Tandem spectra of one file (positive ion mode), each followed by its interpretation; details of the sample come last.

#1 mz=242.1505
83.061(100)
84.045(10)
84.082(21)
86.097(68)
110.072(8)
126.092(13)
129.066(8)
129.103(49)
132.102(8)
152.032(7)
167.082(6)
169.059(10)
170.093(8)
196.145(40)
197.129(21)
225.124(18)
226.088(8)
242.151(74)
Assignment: Composition C11H20N3O3+; not identified further. Class: Carboxylic acids and derivatives. Estimated probability 0.99. Eluted at 1.5 min.
Fragment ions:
- 83.061 C4H7N2+ (C7H13NO3 lost)
- 84.045 C4H6NO+ (C7H14N2O2 lost)
- 84.082 C5H10N+ (C6H10N2O3 lost)
- 86.097 C5H12N+ (C6H8N2O3 lost)
- 110.072 C5H8N3+ (C6H12O3 lost)
- 126.092 C7H12NO+ (C4H8N2O2 lost)
- 129.066 C5H9N2O2+ (C6H11NO lost)
- 129.103 C6H13N2O+ (C5H7NO2 lost)
- 132.102 C6H14NO2+ (C5H6N2O lost)
- 167.082 C8H11N2O2+ (C3H9NO lost)
- 170.093 C7H12N3O2+ (C4H8O lost)
- 196.145 C10H18N3O+ (CH2O2 lost)
- 197.129 C10H17N2O2+ (CH3NO lost)
- 225.124 C11H17N2O3+ (NH3 lost)
- 242.151 C11H20N3O3+ precursor
Chance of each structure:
- 0.08 Gln-Leu, CC(C)CC(NC(=O)C(N)CCC(N)=O)C(=O)O as [M+H-H2O]+
- 0.06 CC(C)CC1NC(=O)C(CCC(N)=O)NC1=O as [M+H]+
- 0.03 Gln-Ile, CCC(C)C(NC(=O)C(N)CCC(N)=O)C(=O)O as [M+H-H2O]+
- 0.83 not listed

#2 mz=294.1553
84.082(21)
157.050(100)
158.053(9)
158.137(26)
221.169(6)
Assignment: Composition C12H24NO7+; not identified further. Estimated probability 0.99. Eluted at 6.4 min.
Fragment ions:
- 157.050 C7H9O4+ (C5H15NO3 lost)

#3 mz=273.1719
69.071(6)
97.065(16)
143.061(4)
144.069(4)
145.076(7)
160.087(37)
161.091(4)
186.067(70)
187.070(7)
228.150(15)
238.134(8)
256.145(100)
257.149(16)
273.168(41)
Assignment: Ion formula probably C15H21N4O+. Estimated probability 0.51. Eluted at 7.3 min.
Fragment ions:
- 69.071 C5H9+
- 97.065 C6H9O+ (C9H12N4 lost)
- 145.076 C9H9N2+ (C6H12N2O lost)
- 160.087 C9H10N3+ (C6H11NO lost)
- 186.067 C10H8N3O+ (C5H13N lost)
- 228.150 C14H18N3+ (CH3NO lost)
- 238.134 C15H16N3+ (H2O + NH3 lost)
- 256.145 C15H18N3O+ (NH3 lost)

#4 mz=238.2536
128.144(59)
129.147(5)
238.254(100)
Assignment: Composition C16H32N+; not identified further. Estimated probability 0.99. Eluted at 9.0 min.
Fragment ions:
- 128.144 C8H18N+ (C8H14 lost)
- 238.254 C16H32N+ precursor

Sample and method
Sample origin: Homo sapiens
Acquired on: Q Exactive
Study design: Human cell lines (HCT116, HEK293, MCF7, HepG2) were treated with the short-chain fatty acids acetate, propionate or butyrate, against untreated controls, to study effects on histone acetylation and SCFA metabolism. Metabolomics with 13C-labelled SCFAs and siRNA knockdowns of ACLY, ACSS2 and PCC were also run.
Treatment: Butyrate
Time: 0 h
Material: cultured cells
Project: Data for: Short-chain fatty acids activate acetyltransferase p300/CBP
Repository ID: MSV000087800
